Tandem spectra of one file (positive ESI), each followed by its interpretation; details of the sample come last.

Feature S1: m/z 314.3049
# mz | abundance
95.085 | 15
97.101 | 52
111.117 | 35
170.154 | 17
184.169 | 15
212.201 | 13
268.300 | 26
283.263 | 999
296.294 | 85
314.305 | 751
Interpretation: Composition C19H40NO2+; not identified further. RT = 28.1 min.
Peak formulas, by exact mass: m/z 314.305 C19H40NO2+ precursor; m/z 296.294 C19H38NO+ (H2O lost); m/z 283.263 C18H35O2+ (CH5N lost); m/z 97.101 C7H13+

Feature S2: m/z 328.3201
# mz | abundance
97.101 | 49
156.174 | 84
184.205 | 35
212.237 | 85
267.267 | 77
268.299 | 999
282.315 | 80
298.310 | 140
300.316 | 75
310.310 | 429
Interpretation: Ion C20H42NO2+, likely [M+H]+ of C20H41NO2; structure open. RT = 28.5 min.
Structure candidates for C20H41NO2 [M+H]+, most likely first: N-[(2S,3R)-3-hydroxyoctadecan-2-yl]acetamide, CCCCCCCCCCCCCCCC(O)C(C)NC(C)=O: 10%; N-(18-hydroxyoctadecyl)acetamide, CC(=O)NCCCCCCCCCCCCCCCCCCO: 7%; NAE 18:0, CCCCCCCCCCCCCCCCCC(=O)NCCO: 4%; other: 79%
Peak formulas, by exact mass: m/z 310.310 C20H40NO+ (H2O lost); m/z 298.310 C19H40NO+ (CH2O lost); m/z 282.315 C19H40N+ (CH2O2 lost); m/z 268.299 C18H38N+ (C2H4O2 lost); m/z 267.267 C18H35O+ (C2H7NO lost); m/z 212.237 C14H30N+ (C6H12O2 lost); m/z 156.174 C10H22N+ (C10H20O2 lost); m/z 97.101 C7H13+

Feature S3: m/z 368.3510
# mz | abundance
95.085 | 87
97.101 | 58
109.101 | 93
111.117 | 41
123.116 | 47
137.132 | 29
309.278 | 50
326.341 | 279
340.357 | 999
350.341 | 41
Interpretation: Tentative composition C23H46NO2+. RT = 28.6 min.
Peak formulas, by exact mass: m/z 350.341 C23H44NO+ (H2O lost); m/z 340.357 C22H46NO+ (CO lost); m/z 326.341 C21H44NO+ (C2H2O lost); m/z 309.278 C20H37O2+ (C3H9N lost); m/z 123.116 C9H15+; m/z 111.117 C8H15+; m/z 109.101 C8H13+; m/z 97.101 C7H13+; m/z 95.085 C7H11+

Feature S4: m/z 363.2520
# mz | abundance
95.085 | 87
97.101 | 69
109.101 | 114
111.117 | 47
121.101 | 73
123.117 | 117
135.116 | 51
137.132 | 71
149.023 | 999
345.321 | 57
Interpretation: Ion C22H35O4+, likely [M+H]+ of C22H34O4; structure open. Likely class: Benzene and substituted derivatives. RT = 28.9 min.
Peak formulas, by exact mass: m/z 149.023 C8H5O3+; m/z 137.132 C10H17+; m/z 135.116 C10H15+; m/z 123.117 C9H15+; m/z 121.101 C9H13+; m/z 111.117 C8H15+; m/z 109.101 C8H13+; m/z 97.101 C7H13+; m/z 95.085 C7H11+

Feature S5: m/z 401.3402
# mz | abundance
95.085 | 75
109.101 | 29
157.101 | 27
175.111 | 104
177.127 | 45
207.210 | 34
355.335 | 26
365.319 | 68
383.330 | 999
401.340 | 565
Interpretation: Composition C27H45O2+; not identified further. RT = 30.1 min.
Peak formulas, by exact mass: m/z 401.340 C27H45O2+ precursor; m/z 383.330 C27H43O+ (H2O lost); m/z 365.319 C27H41+ (2 H2O lost); m/z 177.127 C12H17O+; m/z 175.111 C12H15O+; m/z 95.085 C7H11+

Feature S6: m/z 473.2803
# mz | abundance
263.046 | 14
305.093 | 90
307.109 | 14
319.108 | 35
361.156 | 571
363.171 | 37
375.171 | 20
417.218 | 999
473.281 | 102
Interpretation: Ion C28H42O4P+, likely [M+H]+ of C28H41O4P; structure open. Likely class: Organic phosphoric acids and derivatives. RT = 30.4 min.
Structure candidates for C28H41O4P [M+H]+, most likely first: CC(C)(C)c1cc2c(c(C(C)(C)C)c1)OP(=O)(O)Oc1c-2cc(C(C)(C)C)cc1C(C)(C)C: 49%; CCCc1cc2c(c(C(C)(C)C)c1)OP(=O)(O)Oc1c(cc(CCC)cc1C(C)(C)C)CC2: 3%; other: 48%
Peak formulas, by exact mass: m/z 473.281 C28H42O4P+ precursor; m/z 417.218 C24H34O4P+ (C4H8 lost); m/z 361.156 C20H26O4P+ (C8H16 lost); m/z 305.093 C16H18O4P+ (C12H24 lost)

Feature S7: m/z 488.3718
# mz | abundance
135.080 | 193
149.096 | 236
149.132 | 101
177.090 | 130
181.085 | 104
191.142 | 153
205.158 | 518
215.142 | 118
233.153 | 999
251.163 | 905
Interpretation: Ion C30H50NO4+, likely [M+NH4]+ of C30H46O4; structure open. RT = 31.9 min.
Peak formulas, by exact mass: m/z 251.163 C15H23O3+; m/z 233.153 C15H21O2+; m/z 215.142 C15H19O+; m/z 205.158 C14H21O+; m/z 191.142 C13H19O+; m/z 181.085 C10H13O3+; m/z 177.090 C11H13O2+; m/z 149.132 C11H17+; m/z 149.096 C10H13O+; m/z 135.080 C9H11O+

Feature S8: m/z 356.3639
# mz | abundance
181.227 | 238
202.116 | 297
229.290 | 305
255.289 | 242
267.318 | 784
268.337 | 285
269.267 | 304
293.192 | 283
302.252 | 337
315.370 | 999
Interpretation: Not annotated. RT = 32.1 min

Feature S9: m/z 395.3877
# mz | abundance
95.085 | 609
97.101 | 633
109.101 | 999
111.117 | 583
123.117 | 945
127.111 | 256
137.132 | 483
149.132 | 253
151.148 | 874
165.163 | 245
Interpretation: Ion C26H51O2+, likely [M+H]+ of C26H50O2; structure open. RT = 33.0 min.
Peak formulas, by exact mass: m/z 165.163 C12H21+; m/z 151.148 C11H19+; m/z 149.132 C11H17+; m/z 137.132 C10H17+; m/z 127.111 C8H15O+; m/z 123.117 C9H15+; m/z 111.117 C8H15+; m/z 109.101 C8H13+; m/z 97.101 C7H13+; m/z 95.085 C7H11+

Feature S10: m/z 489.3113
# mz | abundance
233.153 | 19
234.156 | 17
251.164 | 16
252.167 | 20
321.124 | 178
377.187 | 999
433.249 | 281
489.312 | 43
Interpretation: Ion C29H46O4P+, likely [M+H]+ of C29H45O4P; structure open. RT = 33.0 min.
Structure candidates for C29H45O4P [M+H]+, most likely first: bis(2,4-ditert-butylphenyl) methyl phosphate, COP(=O)(Oc1ccc(C(C)(C)C)cc1C(C)(C)C)Oc1ccc(C(C)(C)C)cc1C(C)(C)C: 20%; other: 80%
Peak formulas, by exact mass: m/z 489.312 C29H46O4P+ precursor; m/z 433.249 C25H38O4P+ (C4H8 lost); m/z 377.187 C21H30O4P+ (C8H16 lost); m/z 321.124 C17H22O4P+ (C12H24 lost)

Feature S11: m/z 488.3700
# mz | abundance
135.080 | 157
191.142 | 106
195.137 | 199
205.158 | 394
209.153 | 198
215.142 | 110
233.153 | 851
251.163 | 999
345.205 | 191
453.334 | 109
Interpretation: Ion C30H50NO4+, likely [M+NH4]+ of C30H46O4; structure open. RT = 33.0 min.
Peak formulas, by exact mass: m/z 453.334 C30H45O3+ (H2O + NH3 lost); m/z 345.205 C21H29O4+ (C9H21N lost); m/z 251.163 C15H23O3+; m/z 233.153 C15H21O2+; m/z 215.142 C15H19O+; m/z 209.153 C13H21O2+; m/z 205.158 C14H21O+; m/z 195.137 C12H19O2+; m/z 191.142 C13H19O+; m/z 135.080 C9H11O+

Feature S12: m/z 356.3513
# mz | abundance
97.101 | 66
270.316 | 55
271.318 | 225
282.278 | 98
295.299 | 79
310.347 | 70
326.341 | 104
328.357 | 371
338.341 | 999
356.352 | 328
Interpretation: Ion C22H46NO2+, likely [M+H]+ of C22H45NO2; structure open. RT = 34.3 min.
Structure candidates for C22H45NO2 [M+H]+, most likely first: 3-hydroxy-N-octadecylbutanamide, CCCCCCCCCCCCCCCCCCNC(=O)CC(C)O: 5%; Arachidoyl Ethanolamide, CCCCCCCCCCCCCCCCCCCC(=O)NCCO: 5%; other: 90%
Peak formulas, by exact mass: m/z 356.352 C22H46NO2+ precursor; m/z 338.341 C22H44NO+ (H2O lost); m/z 328.357 C21H46NO+ (CO lost); m/z 326.341 C21H44NO+ (CH2O lost); m/z 310.347 C21H44N+ (CH2O2 lost); m/z 295.299 C20H39O+ (C2H7NO lost); m/z 282.278 C18H36NO+ (C4H10O lost); m/z 270.316 C18H40N+ (C4H6O2 lost); m/z 97.101 C7H13+

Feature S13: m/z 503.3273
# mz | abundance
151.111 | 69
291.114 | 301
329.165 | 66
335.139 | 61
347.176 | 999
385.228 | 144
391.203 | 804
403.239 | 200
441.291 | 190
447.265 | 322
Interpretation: Ion C30H48O4P+, likely [M+H]+ of C30H47O4P; structure open. RT = 34.8 min.
Structure candidates for C30H47O4P [M+H]+, most likely first: bis(2,4-ditert-butylphenyl) 2-hydroxyethyl phosphite, CC(C)(C)c1ccc(OP(OCCO)Oc2ccc(C(C)(C)C)cc2C(C)(C)C)c(C(C)(C)C)c1: 42%; other: 58%
Peak formulas, by exact mass: m/z 447.265 C26H40O4P+ (C4H8 lost); m/z 403.239 C24H36O3P+ (C6H12O lost); m/z 391.203 C22H32O4P+ (C8H16 lost); m/z 347.176 C20H28O3P+ (C10H20O lost); m/z 335.139 C18H24O4P+ (C12H24 lost); m/z 291.114 C16H20O3P+; m/z 151.111 C10H15O+

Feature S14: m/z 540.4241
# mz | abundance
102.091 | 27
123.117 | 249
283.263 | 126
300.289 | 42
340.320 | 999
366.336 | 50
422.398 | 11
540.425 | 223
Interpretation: Ion C31H58NO6+, likely [M+H]+ of C31H57NO6; structure open. RT = 34.9 min.
Structure candidates for C31H57NO6 [M+H]+, most likely first: CCCCCCCCCCCCCCCC(=O)OCCN1C(C)(C)CC(OC(=O)CCC(=O)O)CC1(C)C (in silico): 22%; other: 78%
Peak formulas, by exact mass: m/z 540.425 C31H58NO6+ precursor; m/z 366.336 C23H44NO2+ (C8H14O4 lost); m/z 340.320 C21H42NO2+; m/z 300.289 C18H38NO2+; m/z 283.263 C18H35O2+; m/z 123.117 C9H15+

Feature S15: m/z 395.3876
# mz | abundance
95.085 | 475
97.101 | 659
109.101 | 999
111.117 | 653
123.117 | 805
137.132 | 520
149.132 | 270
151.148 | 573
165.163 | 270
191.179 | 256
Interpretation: Ion C26H51O2+, likely [M+H]+ of C26H50O2; structure open. RT = 35.2 min.
Peak formulas, by exact mass: m/z 191.179 C14H23+; m/z 165.163 C12H21+; m/z 151.148 C11H19+; m/z 149.132 C11H17+; m/z 137.132 C10H17+; m/z 123.117 C9H15+; m/z 111.117 C8H15+; m/z 109.101 C8H13+; m/z 97.101 C7H13+; m/z 95.085 C7H11+

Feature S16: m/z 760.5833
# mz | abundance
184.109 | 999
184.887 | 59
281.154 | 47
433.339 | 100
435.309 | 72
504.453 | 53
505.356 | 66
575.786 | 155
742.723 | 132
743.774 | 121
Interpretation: Composition C42H83NO8P+; not identified further. RT = 35.3 min.
Peak formulas, by exact mass: m/z 504.453 C29H63NO3P+; m/z 281.154 C19H21O2+; m/z 184.109 C6H19NO3P+

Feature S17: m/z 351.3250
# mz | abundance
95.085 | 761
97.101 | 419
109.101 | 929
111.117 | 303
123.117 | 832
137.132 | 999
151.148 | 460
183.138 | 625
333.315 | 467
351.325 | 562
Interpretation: Composition C23H43O2+; not identified further. RT = 36.0 min.
Peak formulas, by exact mass: m/z 351.325 C23H43O2+ precursor; m/z 333.315 C23H41O+ (H2O lost); m/z 183.138 C11H19O2+ (C12H24 lost); m/z 151.148 C11H19+; m/z 137.132 C10H17+; m/z 123.117 C9H15+; m/z 111.117 C8H15+; m/z 109.101 C8H13+; m/z 97.101 C7H13+; m/z 95.085 C7H11+

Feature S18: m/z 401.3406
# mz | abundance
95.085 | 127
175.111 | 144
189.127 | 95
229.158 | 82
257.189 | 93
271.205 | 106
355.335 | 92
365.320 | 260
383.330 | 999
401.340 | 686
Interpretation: Composition C27H45O2+; not identified further. RT = 36.2 min.
Peak formulas, by exact mass: m/z 401.340 C27H45O2+ precursor; m/z 383.330 C27H43O+ (H2O lost); m/z 365.320 C27H41+ (2 H2O lost); m/z 355.335 C26H43+ (CH2O2 lost); m/z 271.205 C19H27O+ (C8H18O lost); m/z 257.189 C18H25O+ (C9H20O lost); m/z 229.158 C16H21O+ (C11H24O lost); m/z 189.127 C13H17O+; m/z 175.111 C12H15O+; m/z 95.085 C7H11+

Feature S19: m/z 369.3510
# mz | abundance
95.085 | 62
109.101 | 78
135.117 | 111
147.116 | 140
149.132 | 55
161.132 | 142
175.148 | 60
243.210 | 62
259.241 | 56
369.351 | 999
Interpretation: Composition C27H45+; not identified further. RT = 36.3 min.
Peak formulas, by exact mass: m/z 369.351 C27H45+ precursor; m/z 259.241 C19H31+ (C8H14 lost); m/z 243.210 C18H27+ (C9H18 lost); m/z 175.148 C13H19+ (C14H26 lost); m/z 161.132 C12H17+; m/z 149.132 C11H17+; m/z 147.116 C11H15+; m/z 135.117 C10H15+; m/z 109.101 C8H13+; m/z 95.085 C7H11+

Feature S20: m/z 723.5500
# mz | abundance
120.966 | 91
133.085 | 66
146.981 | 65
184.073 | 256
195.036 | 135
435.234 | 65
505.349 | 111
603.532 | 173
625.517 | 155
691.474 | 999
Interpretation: Unknown. RT = 36.4 min

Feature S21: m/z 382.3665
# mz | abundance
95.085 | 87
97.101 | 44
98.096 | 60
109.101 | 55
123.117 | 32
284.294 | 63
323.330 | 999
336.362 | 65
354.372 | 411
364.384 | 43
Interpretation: Ion C24H48NO2+, likely [M+H]+ of C24H47NO2; structure open. RT = 36.5 min.
Peak formulas, by exact mass: m/z 354.372 C23H48NO+ (CO lost); m/z 336.362 C23H46N+ (CH2O2 lost); m/z 323.330 C22H43O+ (C2H5NO lost); m/z 284.294 C18H38NO+ (C6H10O lost); m/z 109.101 C8H13+; m/z 98.096 C6H12N+; m/z 97.101 C7H13+; m/z 95.085 C7H11+

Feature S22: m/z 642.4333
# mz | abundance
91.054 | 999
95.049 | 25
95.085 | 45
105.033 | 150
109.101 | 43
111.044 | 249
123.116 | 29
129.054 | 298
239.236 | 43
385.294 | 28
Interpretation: Ion C38H60NO7+, likely [M+NH4]+ of C38H56O7; structure open. RT = 36.8 min.
Structure candidates for C38H56O7 [M+NH4]+, most likely first: CCCCCCCCCCCCCCCCCC(=O)OCC(O)C1OC(c2ccccc2)OC2COC(c3ccccc3)OC21: 6%; CC(C)CCCCCCCCCCCCCCC(=O)OCC(O)C1OC(c2ccccc2)OC2COC(c3ccccc3)OC21: 4%; other: 90%
Peak formulas, by exact mass: m/z 239.236 C16H31O+; m/z 129.054 C6H9O3+; m/z 111.044 C6H7O2+; m/z 109.101 C8H13+; m/z 105.033 C7H5O+; m/z 95.085 C7H11+; m/z 91.054 C7H7+

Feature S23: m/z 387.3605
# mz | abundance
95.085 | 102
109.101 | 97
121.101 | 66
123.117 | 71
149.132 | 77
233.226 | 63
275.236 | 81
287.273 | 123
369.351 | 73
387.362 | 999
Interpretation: Composition C27H47O+; not identified further. RT = 36.8 min.
Peak formulas, by exact mass: m/z 387.362 C27H47O+ precursor; m/z 369.351 C27H45+ (H2O lost); m/z 287.273 C21H35+ (C6H12O lost); m/z 275.236 C19H31O+ (C8H16 lost); m/z 233.226 C17H29+ (C10H18O lost); m/z 149.132 C11H17+; m/z 123.117 C9H15+; m/z 121.101 C9H13+; m/z 109.101 C8H13+; m/z 95.085 C7H11+

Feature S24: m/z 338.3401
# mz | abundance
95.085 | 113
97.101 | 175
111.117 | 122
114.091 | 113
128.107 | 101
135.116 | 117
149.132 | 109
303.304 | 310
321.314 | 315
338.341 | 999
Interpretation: [M+H]+ of FA 22:1 amide, C22H43NO; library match, given at the level the spectrum supports. RT = 39.2 min.
Peak formulas, by exact mass: m/z 338.341 C22H44NO+ precursor; m/z 321.314 C22H41O+ (NH3 lost); m/z 303.304 C22H39+ (H2O + NH3 lost); m/z 149.132 C11H17+ (C11H27NO lost); m/z 135.116 C10H15+; m/z 128.107 C7H14NO+; m/z 114.091 C6H12NO+; m/z 111.117 C8H15+; m/z 97.101 C7H13+

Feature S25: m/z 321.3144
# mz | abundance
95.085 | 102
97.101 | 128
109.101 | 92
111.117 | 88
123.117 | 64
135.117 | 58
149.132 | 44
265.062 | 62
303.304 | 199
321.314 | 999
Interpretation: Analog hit: Lactobacillic acid | CCCCCCC1CC1CCCCCCCCCC(=O)O | [M+H-H2O]+ | delta +42.0470 | +C3H6. Ion formula C22H41O+. RT = 39.4 min.
Peak formulas, by exact mass: m/z 321.314 C22H41O+ precursor; m/z 303.304 C22H39+ (H2O lost); m/z 149.132 C11H17+ (C11H24O lost); m/z 135.117 C10H15+ (C12H26O lost); m/z 123.117 C9H15+ (C13H26O lost); m/z 111.117 C8H15+; m/z 109.101 C8H13+; m/z 97.101 C7H13+; m/z 95.085 C7H11+

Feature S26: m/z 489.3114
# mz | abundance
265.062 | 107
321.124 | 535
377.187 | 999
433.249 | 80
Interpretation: Ion C29H46O4P+, likely [M+H]+ of C29H45O4P; structure open. RT = 39.5 min.
Structure candidates for C29H45O4P [M+H]+, most likely first: bis(2,4-ditert-butylphenyl) methyl phosphate, COP(=O)(Oc1ccc(C(C)(C)C)cc1C(C)(C)C)Oc1ccc(C(C)(C)C)cc1C(C)(C)C: 30%; Cc1cc(C(C)(C)C)c(OP(=O)(O)Oc2ccc(C(C)(C)C)cc2C(C)(C)C)c(C(C)(C)C)c1 (in silico): 8%; other: 62%
Peak formulas, by exact mass: m/z 433.249 C25H38O4P+ (C4H8 lost); m/z 377.187 C21H30O4P+ (C8H16 lost); m/z 321.124 C17H22O4P+ (C12H24 lost); m/z 265.062 C13H14O4P+

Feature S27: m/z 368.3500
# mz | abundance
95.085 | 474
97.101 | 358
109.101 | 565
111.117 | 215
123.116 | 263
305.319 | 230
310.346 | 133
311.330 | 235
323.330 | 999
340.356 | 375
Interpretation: Tentative composition C23H46NO2+. RT = 40.6 min.
Peak formulas, by exact mass: m/z 340.356 C22H46NO+ (CO lost); m/z 323.330 C22H43O+ (CH3NO lost); m/z 311.330 C21H43O+ (C2H3NO lost); m/z 310.346 C21H44N+ (C2H2O2 lost); m/z 305.319 C22H41+ (CH5NO2 lost); m/z 123.116 C9H15+; m/z 111.117 C8H15+; m/z 109.101 C8H13+; m/z 97.101 C7H13+; m/z 95.085 C7H11+

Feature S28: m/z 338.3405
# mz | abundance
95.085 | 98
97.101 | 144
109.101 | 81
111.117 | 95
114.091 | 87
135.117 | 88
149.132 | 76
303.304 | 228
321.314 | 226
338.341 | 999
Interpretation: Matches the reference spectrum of FA 22:1 amide: C22H43NO, ion [M+H]+. RT = 41.4 min.
Peak formulas, by exact mass: m/z 338.341 C22H44NO+ precursor; m/z 321.314 C22H41O+ (NH3 lost); m/z 303.304 C22H39+ (H2O + NH3 lost); m/z 149.132 C11H17+ (C11H27NO lost); m/z 135.117 C10H15+; m/z 114.091 C6H12NO+; m/z 111.117 C8H15+; m/z 109.101 C8H13+; m/z 97.101 C7H13+; m/z 95.085 C7H11+

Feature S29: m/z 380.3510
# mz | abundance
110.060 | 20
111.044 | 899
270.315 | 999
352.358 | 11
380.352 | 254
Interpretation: Ion C24H46NO2+, likely [M+H]+ of C24H45NO2; structure open. RT = 41.5 min.
Structure candidates for C24H45NO2 [M+H]+, most likely first: CCCCCCCCCCCCCCCCCCNCc1ccc(CO)o1 (in silico): 23%; other: 77%
Peak formulas, by exact mass: m/z 380.352 C24H46NO2+ precursor; m/z 270.315 C18H40N+ (C6H6O2 lost); m/z 111.044 C6H7O2+

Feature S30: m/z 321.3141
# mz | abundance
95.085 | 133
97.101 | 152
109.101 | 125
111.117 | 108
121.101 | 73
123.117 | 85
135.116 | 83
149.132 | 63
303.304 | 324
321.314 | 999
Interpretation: Composition C22H41O+; not identified further. Likely class: Fatty Acyls. RT = 44.0 min.
Peak formulas, by exact mass: m/z 321.314 C22H41O+ precursor; m/z 303.304 C22H39+ (H2O lost); m/z 149.132 C11H17+ (C11H24O lost); m/z 135.116 C10H15+ (C12H26O lost); m/z 123.117 C9H15+ (C13H26O lost); m/z 121.101 C9H13+; m/z 111.117 C8H15+; m/z 109.101 C8H13+; m/z 97.101 C7H13+; m/z 95.085 C7H11+

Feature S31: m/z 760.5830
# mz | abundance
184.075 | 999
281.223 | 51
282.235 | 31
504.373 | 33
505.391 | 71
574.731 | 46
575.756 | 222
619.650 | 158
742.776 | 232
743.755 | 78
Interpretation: [M+H]+ of PC 34:1, C42H82NO8P (rule-based lipid annotation). RT = 44.2 min.
Peak formulas, by exact mass: m/z 281.223 C14H34O3P+; m/z 184.075 C12H10NO+

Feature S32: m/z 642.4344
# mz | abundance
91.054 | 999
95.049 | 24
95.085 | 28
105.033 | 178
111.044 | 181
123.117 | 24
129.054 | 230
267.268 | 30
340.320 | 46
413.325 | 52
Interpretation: Ion C38H60NO7+, likely [M+NH4]+ of C38H56O7; structure open. RT = 45.3 min.
Structure candidates for C38H56O7 [M+NH4]+, most likely first: CCCCCCCCCCCCCCCCCC(=O)OCC(O)C1OC(c2ccccc2)OC2COC(c3ccccc3)OC21: 7%; CC(C)CCCCCCCCCCCCCCC(=O)OCC(O)C1OC(c2ccccc2)OC2COC(c3ccccc3)OC21: 4%; other: 89%
Peak formulas, by exact mass: m/z 413.325 C24H45O5+; m/z 340.320 C21H42NO2+; m/z 129.054 C6H9O3+; m/z 111.044 C6H7O2+; m/z 105.033 C7H5O+; m/z 91.054 C7H7+

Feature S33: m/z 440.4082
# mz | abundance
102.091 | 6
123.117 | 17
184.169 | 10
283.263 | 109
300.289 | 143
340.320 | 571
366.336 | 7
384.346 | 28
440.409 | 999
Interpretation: Ion C27H54NO3+, likely [M+H]+ of C27H53NO3; structure open. RT = 45.5 min.
Structure candidates for C27H53NO3 [M+H]+, most likely first: CCCCCCCCCCCCCCCC(=O)OCCN1C(C)(C)CC(O)CC1(C)C (in silico): 20%; other: 80%
Peak formulas, by exact mass: m/z 440.409 C27H54NO3+ precursor; m/z 384.346 C23H46NO3+ (C4H8 lost); m/z 340.320 C21H42NO2+ (C6H12O lost); m/z 300.289 C18H38NO2+ (C9H16O lost); m/z 283.263 C18H35O2+ (C9H19NO lost)

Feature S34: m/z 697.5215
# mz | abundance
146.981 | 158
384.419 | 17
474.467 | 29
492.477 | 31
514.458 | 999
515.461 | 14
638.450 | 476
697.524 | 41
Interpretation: [M+Na]+ of SM 32:1;O2, C37H75N2O6P. RT = 46.0 min.
Peak formulas, by exact mass: m/z 697.524 C37H75N2NaO6P+ precursor; m/z 638.450 C34H66NNaO6P+ (C3H9N lost); m/z 146.981 C2H5NaO4P+

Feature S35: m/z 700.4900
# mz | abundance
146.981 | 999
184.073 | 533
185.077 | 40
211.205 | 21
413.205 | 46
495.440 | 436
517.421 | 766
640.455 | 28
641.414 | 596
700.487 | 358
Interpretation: [M+Na]+ of C36H72NO8P. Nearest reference: PC 28:0; the fit is partial. RT = 46.7 min.
Peak formulas, by exact mass: m/z 700.487 C36H72NNaO8P+ precursor; m/z 641.414 C33H63NaO8P+ (C3H9N lost); m/z 413.205 C19H35NaO6P+; m/z 211.205 C14H27O+; m/z 146.981 C2H5NaO4P+

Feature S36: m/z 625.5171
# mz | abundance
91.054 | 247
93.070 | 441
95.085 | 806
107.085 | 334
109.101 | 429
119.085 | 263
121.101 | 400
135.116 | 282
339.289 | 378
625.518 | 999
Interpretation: Ion C41H69O4+, likely [M+H-H2O]+ of C41H70O5; structure open. RT = 47.3 min.
Peak formulas, by exact mass: m/z 625.518 C41H69O4+ precursor; m/z 339.289 C21H39O3+; m/z 135.116 C10H15+; m/z 121.101 C9H13+; m/z 119.085 C9H11+; m/z 109.101 C8H13+; m/z 107.085 C8H11+; m/z 95.085 C7H11+; m/z 93.070 C7H9+; m/z 91.054 C7H7+

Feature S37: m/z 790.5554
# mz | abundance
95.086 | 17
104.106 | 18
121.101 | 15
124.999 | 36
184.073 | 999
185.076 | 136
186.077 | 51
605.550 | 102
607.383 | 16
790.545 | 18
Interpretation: Ion C42H81NO10P+, likely [M+H]+ of C42H80NO10P; structure open. RT = 47.6 min.
Peak formulas, by exact mass: m/z 605.550 C39H73O4+ (C3H8NO6P lost); m/z 184.073 C5H15NO4P+

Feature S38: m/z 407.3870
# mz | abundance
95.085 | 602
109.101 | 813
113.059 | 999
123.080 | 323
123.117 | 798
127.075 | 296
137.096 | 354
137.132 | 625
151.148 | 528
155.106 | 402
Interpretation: Composition C27H51O2+; not identified further. RT = 48.0 min.
Peak formulas, by exact mass: m/z 155.106 C9H15O2+; m/z 151.148 C11H19+; m/z 137.132 C10H17+; m/z 137.096 C9H13O+; m/z 127.075 C7H11O2+; m/z 123.117 C9H15+; m/z 123.080 C8H11O+; m/z 113.059 C6H9O2+; m/z 109.101 C8H13+; m/z 95.085 C7H11+

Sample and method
Source: Homo sapiens
MS platform: LTQ Orbitrap Velos
Study design: Lipidomics of primary human airway epithelial cells infected with icMERS-CoV or mock-infected, sampled over a 0-48 h time course. The study asks how the host lipid profile changes during coronavirus infection.
Material: primary human airway epithelial cells
Treatment: icMERS-CoV infection
Method: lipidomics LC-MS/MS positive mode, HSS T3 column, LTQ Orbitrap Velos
Time: 36 h
Study: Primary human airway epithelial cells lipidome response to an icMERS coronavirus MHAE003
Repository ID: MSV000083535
